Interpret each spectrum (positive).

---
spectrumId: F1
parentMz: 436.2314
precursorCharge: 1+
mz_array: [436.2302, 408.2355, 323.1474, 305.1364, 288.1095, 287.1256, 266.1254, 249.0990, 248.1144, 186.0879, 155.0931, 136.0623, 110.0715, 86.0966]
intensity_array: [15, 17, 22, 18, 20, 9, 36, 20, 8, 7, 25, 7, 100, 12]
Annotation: C19H30N7O5+; most likely C19H29N7O5 as [M+H]+. No structure assigned. Retention time: 44 s.
Peaks:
- 86.0966 C5H12N+
- 110.0715 C5H8N3+
- 136.0623 C5H6N5+
- 155.0931 C6H11N4O+
- 186.0879 C7H12N3O3+
- 248.1144 C11H14N5O2+
- 249.0990 C11H13N4O3+
- 266.1254 C11H16N5O3+
- 287.1256 C13H15N6O2+
- 288.1095 C13H14N5O3+
- 305.1364 C13H17N6O3+
- 323.1474 C13H19N6O4+
- 408.2355 C18H30N7O4+ (loss of CO)
- 436.2302 precursor

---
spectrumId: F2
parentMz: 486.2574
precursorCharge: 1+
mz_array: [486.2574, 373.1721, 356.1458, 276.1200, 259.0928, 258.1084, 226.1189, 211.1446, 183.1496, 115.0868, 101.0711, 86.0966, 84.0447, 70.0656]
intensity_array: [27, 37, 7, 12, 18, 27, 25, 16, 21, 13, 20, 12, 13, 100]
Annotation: C21H36N5O8+; most likely C21H35N5O8 as [M+H]+. No structure assigned. Likely class: Polypeptides. Retention time: 53 s.
Peaks:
- 70.0656 C4H8N+
- 84.0447 C4H6NO+
- 86.0966 C5H12N+
- 101.0711 C4H9N2O+
- 115.0868 C5H11N2O+
- 183.1496 C10H19N2O+
- 211.1446 C11H19N2O2+
- 226.1189 C10H16N3O3+
- 258.1084 C10H16N3O5+
- 259.0928 C10H15N2O6+
- 276.1200 C10H18N3O6+
- 356.1458 C15H22N3O7+
- 373.1721 C15H25N4O7+
- 486.2574 precursor
Candidates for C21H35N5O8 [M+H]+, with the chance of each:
- 7% CCC(C)C(N)C(=O)N1CCCC1C(=O)NC(CCC(N)=O)C(=O)NC(CCC(=O)O)C(=O)O (in silico)
- 3% CC(C)CC(N)C(=O)N1CCCC1C(=O)NC(CCC(N)=O)C(=O)NC(CCC(=O)O)C(=O)O (in silico)
- 90% other

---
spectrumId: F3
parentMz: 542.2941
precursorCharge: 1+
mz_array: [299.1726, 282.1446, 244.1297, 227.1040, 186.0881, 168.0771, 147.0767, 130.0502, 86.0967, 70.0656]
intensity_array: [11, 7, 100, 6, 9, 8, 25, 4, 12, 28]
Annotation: C23H40N7O8+; most likely C23H39N7O8 as [M+H]+. No structure assigned. Retention time: 88 s.
Peaks:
- 70.0656 C4H8N+
- 86.0967 C5H12N+
- 130.0502 C5H8NO3+
- 147.0767 C5H11N2O3+
- 168.0771 C7H10N3O2+
- 186.0881 C7H12N3O3+
- 244.1297 C10H18N3O4+
- 282.1446 C13H20N3O4+
- 299.1726 C13H23N4O4+
Candidates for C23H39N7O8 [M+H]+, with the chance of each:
- 10% CC(C)CC(NC(=O)CNC(=O)C(N)CCC(N)=O)C(=O)N1CCCC1C(=O)NC(CCC(N)=O)C(=O)O (in silico)
- 3% CCC(C)C(NC(=O)CNC(=O)C(N)CCC(N)=O)C(=O)N1CCCC1C(=O)NC(CCC(N)=O)C(=O)O (in silico)
- 87% other

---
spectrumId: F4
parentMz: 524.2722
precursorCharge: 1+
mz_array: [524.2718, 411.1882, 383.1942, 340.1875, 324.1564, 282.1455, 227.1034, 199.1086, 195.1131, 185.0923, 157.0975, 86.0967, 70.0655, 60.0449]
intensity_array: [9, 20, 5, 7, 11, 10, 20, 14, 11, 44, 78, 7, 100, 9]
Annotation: C24H38N5O8+; most likely C24H37N5O8 as [M+H]+. No structure assigned. Retention time: 107 s.
Peaks:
- 60.0449 C2H6NO+
- 70.0655 C4H8N+
- 86.0967 C5H12N+
- 157.0975 C7H13N2O2+
- 185.0923 C8H13N2O3+
- 195.1131 C10H15N2O2+
- 199.1086 C9H15N2O3+
- 227.1034 C10H15N2O4+
- 282.1455 C13H20N3O4+
- 324.1564 C15H22N3O5+
- 340.1875 C16H26N3O5+
- 411.1882 C18H27N4O7+
- 524.2718 precursor

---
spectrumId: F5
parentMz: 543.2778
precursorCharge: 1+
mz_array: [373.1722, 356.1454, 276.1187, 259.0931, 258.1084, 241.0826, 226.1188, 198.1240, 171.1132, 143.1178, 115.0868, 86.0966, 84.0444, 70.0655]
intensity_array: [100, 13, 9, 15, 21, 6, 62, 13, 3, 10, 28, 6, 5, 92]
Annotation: C23H39N6O9+; most likely C23H38N6O9 as [M+H]+. No structure assigned. Retention time: 110 s.
Peaks:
- 70.0655 C4H8N+
- 84.0444 C4H6NO+
- 86.0966 C5H12N+
- 115.0868 C5H11N2O+
- 143.1178 C7H15N2O+
- 198.1240 C9H16N3O2+
- 226.1188 C10H16N3O3+
- 241.0826 C10H13N2O5+
- 258.1084 C10H16N3O5+
- 259.0931 C10H15N2O6+
- 276.1187 C10H18N3O6+
- 356.1454 C15H22N3O7+
- 373.1722 C15H25N4O7+
Candidates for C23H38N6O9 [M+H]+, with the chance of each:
- 10% CCC(C)C(NC(=O)CN)C(=O)N1CCCC1C(=O)NC(CCC(N)=O)C(=O)NC(CCC(=O)O)C(=O)O (in silico)
- 7% CC(C)CC(NC(=O)CN)C(=O)N1CCCC1C(=O)NC(CCC(N)=O)C(=O)NC(CCC(=O)O)C(=O)O (in silico)
- 83% other

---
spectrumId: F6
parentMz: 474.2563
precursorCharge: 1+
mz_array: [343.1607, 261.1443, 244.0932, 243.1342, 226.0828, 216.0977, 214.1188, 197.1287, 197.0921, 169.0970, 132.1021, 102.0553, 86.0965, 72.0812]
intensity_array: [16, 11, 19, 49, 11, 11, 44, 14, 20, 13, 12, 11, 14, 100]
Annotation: C20H36N5O8+; most likely C20H35N5O8 as [M+H]+. No structure assigned. Retention time: 113 s.
Peaks:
- 72.0812 C4H10N+
- 86.0965 C5H12N+
- 102.0553 C4H8NO2+
- 132.1021 C6H14NO2+
- 169.0970 C8H13N2O2+
- 197.0921 C9H13N2O3+
- 197.1287 C10H17N2O2+
- 214.1188 C9H16N3O3+
- 216.0977 C8H14N3O4+
- 226.0828 C9H12N3O4+
- 243.1342 C11H19N2O4+
- 244.0932 C9H14N3O5+
- 261.1443 C11H21N2O5+
Candidates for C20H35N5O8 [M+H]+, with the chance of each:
- 10% CC(C)CC(NC(=O)C(CCC(=O)O)NC(=O)C(CC(N)=O)NC(=O)C(N)C(C)C)C(=O)O (in silico)
- 5% CCC(C)C(NC(=O)C(CCC(=O)O)NC(=O)C(CC(N)=O)NC(=O)C(N)C(C)C)C(=O)O (in silico)
- 85% other

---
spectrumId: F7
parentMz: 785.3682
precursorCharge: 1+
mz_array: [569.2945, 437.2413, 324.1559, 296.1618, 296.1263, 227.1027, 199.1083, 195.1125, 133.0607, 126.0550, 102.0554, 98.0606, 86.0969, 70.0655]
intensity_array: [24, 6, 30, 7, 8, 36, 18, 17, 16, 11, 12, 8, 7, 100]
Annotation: C33H53N8O14+; most likely C33H52N8O14 as [M+H]+. No structure assigned. Retention time: 135 s.
Peaks:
- 70.0655 C4H8N+
- 86.0969 C5H12N+
- 98.0606 C5H8NO+
- 102.0554 C4H8NO2+
- 126.0550 C6H8NO2+
- 133.0607 C4H9N2O3+
- 195.1125 C10H15N2O2+
- 199.1083 C9H15N2O3+
- 227.1027 C10H15N2O4+
- 296.1263 C14H14N7O+
- 324.1559 C15H22N3O5+
- 569.2945 C25H41N6O9+
Candidates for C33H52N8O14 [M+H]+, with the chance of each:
- 10% CC(C)CC(NC(=O)C(CCC(=O)O)NC(=O)C1CCCN1C(=O)C1CCCN1C(=O)C(CO)NC(=O)C(N)CCC(=O)O)C(=O)NC(CC(N)=O)C(=O)O (in silico)
- 4% CCC(C)C(NC(=O)C(CCC(=O)O)NC(=O)C1CCCN1C(=O)C1CCCN1C(=O)C(CO)NC(=O)C(N)CCC(=O)O)C(=O)NC(CC(N)=O)C(=O)O (in silico)
- 86% other

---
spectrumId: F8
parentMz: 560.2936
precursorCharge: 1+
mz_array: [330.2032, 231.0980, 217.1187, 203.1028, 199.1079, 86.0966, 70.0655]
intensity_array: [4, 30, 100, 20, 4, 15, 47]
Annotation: C24H42N5O10+; most likely C24H41N5O10 as [M+H]+. No structure assigned. Retention time: 137 s.
Peaks:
- 70.0655 C4H8N+
- 86.0966 C5H12N+
- 199.1079 C9H15N2O3+
- 203.1028 C8H15N2O4+
- 217.1187 C9H17N2O4+
- 231.0980 C9H15N2O5+
Candidates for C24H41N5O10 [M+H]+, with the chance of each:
- 20% CCC(C)C(NC(=O)C(CCC(=O)O)NC(=O)C(N)C(C)O)C(=O)N1CCCC1C(=O)NC(C(=O)O)C(C)O (in silico)
- 80% other

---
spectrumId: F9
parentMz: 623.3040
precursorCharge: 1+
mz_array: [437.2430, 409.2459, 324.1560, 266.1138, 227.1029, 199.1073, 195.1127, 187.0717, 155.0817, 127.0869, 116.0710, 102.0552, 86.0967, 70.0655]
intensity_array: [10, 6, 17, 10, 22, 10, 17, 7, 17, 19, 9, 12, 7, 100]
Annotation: C28H43N6O10+; most likely C28H42N6O10 as [M+H]+. No structure assigned. Likely class: Carboxylic acids and derivatives. Retention time: 141 s.
Peaks:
- 70.0655 C4H8N+
- 86.0967 C5H12N+
- 102.0552 C4H8NO2+
- 116.0710 C5H10NO2+
- 127.0869 C6H11N2O+
- 155.0817 C7H11N2O2+
- 187.0717 C7H11N2O4+
- 195.1127 C10H15N2O2+
- 199.1073 C9H15N2O3+
- 227.1029 C10H15N2O4+
- 266.1138 C12H16N3O4+
- 324.1560 C15H22N3O5+
- 409.2459 C20H33N4O5+

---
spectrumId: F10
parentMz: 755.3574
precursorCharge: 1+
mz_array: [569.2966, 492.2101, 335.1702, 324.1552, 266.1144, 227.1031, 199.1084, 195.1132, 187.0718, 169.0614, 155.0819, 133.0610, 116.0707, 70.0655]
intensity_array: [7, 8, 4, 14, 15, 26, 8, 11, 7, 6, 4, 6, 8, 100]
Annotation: C32H51N8O13+; most likely C32H50N8O13 as [M+H]+. No structure assigned. Likely class: Polypeptides. Retention time: 142 s.
Peaks:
- 70.0655 C4H8N+
- 116.0707 C5H10NO2+
- 133.0610 C4H9N2O3+
- 155.0819 C7H11N2O2+
- 169.0614 C7H9N2O3+
- 187.0718 C7H11N2O4+
- 195.1132 C10H15N2O2+
- 199.1084 C9H15N2O3+
- 227.1031 C10H15N2O4+
- 324.1552 C15H22N3O5+
- 335.1702 C15H27O8+
- 492.2101 C22H30N5O8+

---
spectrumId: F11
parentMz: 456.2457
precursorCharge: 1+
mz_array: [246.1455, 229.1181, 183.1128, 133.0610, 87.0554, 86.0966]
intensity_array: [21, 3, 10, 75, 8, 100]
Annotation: The ion is C20H34N5O7+. Likely class: Polypeptides. Retention time: 144 s.
Peaks:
- 86.0966 C5H12N+
- 87.0554 C3H7N2O+
- 133.0610 C4H9N2O3+
- 183.1128 C9H15N2O2+
- 246.1455 C10H20N3O4+

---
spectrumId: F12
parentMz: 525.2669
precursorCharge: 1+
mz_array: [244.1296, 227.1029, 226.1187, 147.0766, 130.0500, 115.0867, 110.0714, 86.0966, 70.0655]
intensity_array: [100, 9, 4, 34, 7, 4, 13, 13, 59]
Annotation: The ion is C23H37N6O8+. Retention time: 145 s.
Peaks:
- 70.0655 C4H8N+
- 86.0966 C5H12N+
- 110.0714 C5H8N3+
- 130.0500 C5H8NO3+
- 147.0766 C5H11N2O3+
- 227.1029 C10H15N2O4+
- 244.1296 C10H18N3O4+

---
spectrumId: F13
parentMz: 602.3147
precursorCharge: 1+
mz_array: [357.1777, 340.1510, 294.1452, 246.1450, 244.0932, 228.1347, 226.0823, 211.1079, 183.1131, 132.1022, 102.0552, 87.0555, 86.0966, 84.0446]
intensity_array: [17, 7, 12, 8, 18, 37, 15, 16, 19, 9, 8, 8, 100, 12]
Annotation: C25H44N7O10+; most likely C25H43N7O10 as [M+H]+. No structure assigned. Retention time: 147 s.
Peaks:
- 84.0446 C4H6NO+
- 86.0966 C5H12N+
- 87.0555 C3H7N2O+
- 102.0552 C4H8NO2+
- 132.1022 C6H14NO2+
- 183.1131 C9H15N2O2+
- 211.1079 C10H15N2O3+
- 226.0823 C9H12N3O4+
- 228.1347 C10H18N3O3+
- 244.0932 C9H14N3O5+
- 246.1450 C10H20N3O4+
- 294.1452 C14H20N3O4+
- 340.1510 C15H22N3O6+
- 357.1777 C15H25N4O6+

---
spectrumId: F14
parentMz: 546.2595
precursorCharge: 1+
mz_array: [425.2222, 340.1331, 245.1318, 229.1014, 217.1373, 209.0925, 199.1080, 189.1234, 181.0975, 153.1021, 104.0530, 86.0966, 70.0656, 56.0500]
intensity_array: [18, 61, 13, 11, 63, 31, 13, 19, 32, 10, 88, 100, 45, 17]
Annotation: C23H40N5O8S+; most likely C23H39N5O8S as [M+H]+. No structure assigned. Likely class: Polypeptides. Retention time: 148 s.
Peaks:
- 56.0500 C3H6N+
- 70.0656 C4H8N+
- 86.0966 C5H12N+
- 104.0530 C4H10NS+
- 153.1021 C8H13N2O+
- 181.0975 C9H13N2O2+
- 189.1234 C8H17N2O3+
- 199.1080 C9H15N2O3+
- 209.0925 C10H13N2O3+
- 217.1373 C10H21N2OS+
- 245.1318 C11H21N2O2S+
- 340.1331 C15H22N3O4S+
Candidates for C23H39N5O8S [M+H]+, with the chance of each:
- 12% CSCCC(NC(=O)C1CCCN1C(=O)C(N)CCC(=O)O)C(=O)NC(CC(C)C)C(=O)NCC(=O)O (in silico)
- 4% CCC(C)C(NC(=O)C(CCSC)NC(=O)C1CCCN1C(=O)C(N)CCC(=O)O)C(=O)NCC(=O)O (in silico)
- 84% other

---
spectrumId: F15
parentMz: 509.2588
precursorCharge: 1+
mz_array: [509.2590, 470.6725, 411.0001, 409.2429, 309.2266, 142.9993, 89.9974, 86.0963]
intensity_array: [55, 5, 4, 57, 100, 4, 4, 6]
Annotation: No confident match or formula. Retention time: 150 s.

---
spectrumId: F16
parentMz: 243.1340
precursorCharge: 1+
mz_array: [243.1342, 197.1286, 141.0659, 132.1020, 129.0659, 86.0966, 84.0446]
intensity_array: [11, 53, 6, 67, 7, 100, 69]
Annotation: The ion is C11H19N2O4+. Likely class: Carboxylic acids and derivatives. Retention time: 153 s.
Peaks:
- 84.0446 C4H6NO+
- 86.0966 C5H12N+
- 129.0659 C5H9N2O2+
- 132.1020 C6H14NO2+
- 141.0659 C6H9N2O2+
- 197.1286 C10H17N2O2+ (loss of CH2O2)
- 243.1342 precursor

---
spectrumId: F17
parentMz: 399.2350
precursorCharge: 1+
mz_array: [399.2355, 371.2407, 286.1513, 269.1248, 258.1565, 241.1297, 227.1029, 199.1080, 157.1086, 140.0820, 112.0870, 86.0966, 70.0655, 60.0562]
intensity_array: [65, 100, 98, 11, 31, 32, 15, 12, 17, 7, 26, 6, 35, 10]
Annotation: Ion formula probably C17H31N6O5+. Retention time: 154 s.
Peaks:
- 70.0655 C4H8N+
- 86.0966 C5H12N+
- 112.0870 C5H10N3+
- 140.0820 C6H10N3O+
- 157.1086 C6H13N4O+
- 199.1080 C9H15N2O3+
- 227.1029 C10H15N2O4+
- 241.1297 C10H17N4O3+
- 258.1565 C10H20N5O3+
- 269.1248 C11H17N4O4+
- 286.1513 C11H20N5O4+
- 371.2407 C16H31N6O4+ (loss of CO)
- 399.2355 precursor

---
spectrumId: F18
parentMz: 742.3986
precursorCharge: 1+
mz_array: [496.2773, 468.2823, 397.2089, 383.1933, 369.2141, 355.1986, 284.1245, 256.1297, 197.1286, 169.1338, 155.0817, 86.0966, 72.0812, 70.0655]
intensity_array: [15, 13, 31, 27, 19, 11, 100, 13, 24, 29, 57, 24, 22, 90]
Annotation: C33H56N7O12+; most likely C33H55N7O12 as [M+H]+. No structure assigned. Retention time: 159 s.
Peaks:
- 70.0655 C4H8N+
- 72.0812 C4H10N+
- 86.0966 C5H12N+
- 155.0817 C7H11N2O2+
- 169.1338 C9H17N2O+
- 197.1286 C10H17N2O2+
- 256.1297 C11H18N3O4+
- 284.1245 C12H18N3O5+
- 355.1986 C16H27N4O5+
- 369.2141 C17H29N4O5+
- 383.1933 C17H27N4O6+
- 397.2089 C18H29N4O6+
Candidates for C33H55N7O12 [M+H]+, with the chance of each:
- 43% CCC(C)C(NC(=O)C(CCC(=O)O)NC(=O)CNC(=O)C1CCCN1C(=O)C(N)C(C)C)C(=O)NC(C(=O)NC(CCC(=O)O)C(=O)O)C(C)C
- 3% CC(C)CC(NC(=O)C(CCC(=O)O)NC(=O)CNC(=O)C1CCCN1C(=O)C(N)C(C)C)C(=O)NC(C(=O)NC(CCC(=O)O)C(=O)O)C(C)C (in silico)
- 54% other

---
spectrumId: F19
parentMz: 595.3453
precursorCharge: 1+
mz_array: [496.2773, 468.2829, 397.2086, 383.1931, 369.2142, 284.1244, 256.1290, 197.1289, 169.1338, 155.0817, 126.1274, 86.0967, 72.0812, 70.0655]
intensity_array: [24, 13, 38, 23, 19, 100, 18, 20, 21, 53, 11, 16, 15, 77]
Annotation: C28H47N6O8+; most likely C28H46N6O8 as [M+H]+. No structure assigned. Retention time: 160 s.
Peaks:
- 70.0655 C4H8N+
- 72.0812 C4H10N+
- 86.0967 C5H12N+
- 126.1274 C8H16N+
- 155.0817 C7H11N2O2+
- 169.1338 C9H17N2O+
- 197.1289 C10H17N2O2+
- 256.1290 C11H18N3O4+
- 284.1244 C12H18N3O5+
- 369.2142 C17H29N4O5+
- 383.1931 C17H27N4O6+
- 397.2086 C18H29N4O6+
- 468.2829 C22H38N5O6+
- 496.2773 C23H38N5O7+ (loss of C5H9NO)

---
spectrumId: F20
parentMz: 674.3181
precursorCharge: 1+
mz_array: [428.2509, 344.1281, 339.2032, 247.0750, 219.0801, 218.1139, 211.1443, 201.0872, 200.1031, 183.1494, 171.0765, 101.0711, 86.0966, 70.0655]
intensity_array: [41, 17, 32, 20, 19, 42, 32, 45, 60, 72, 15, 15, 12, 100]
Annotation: C28H48N7O10S+; most likely C28H47N7O10S as [M+H]+. No structure assigned. Retention time: 162 s.
Peaks:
- 70.0655 C4H8N+
- 86.0966 C5H12N+
- 101.0711 C4H9N2O+
- 171.0765 C7H11N2O3+
- 183.1494 C10H19N2O+
- 200.1031 C8H14N3O3+
- 201.0872 C8H13N2O4+
- 211.1443 C11H19N2O2+
- 218.1139 C8H16N3O4+
- 339.2032 C16H27N4O4+

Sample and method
Organism listed for the study: Bacteria
Instrument: Q Exactive
Preparation in this study: Methanol extraction of cultures; C18 reversed-phase UHPLC, Thermo Q Exactive, positive polarity data-dependent LC-MS/MS.
Study design: Cheese-associated bacterial cultures were grown under different levels of iron limitation, with and without added iron, and extracted with methanol to look for siderophores. Cultures of two isolates and a CCA medium series are compared across dilution levels of the medium.
This injection: strain: JB232
Dataset: Cheese culture extracts 20190516
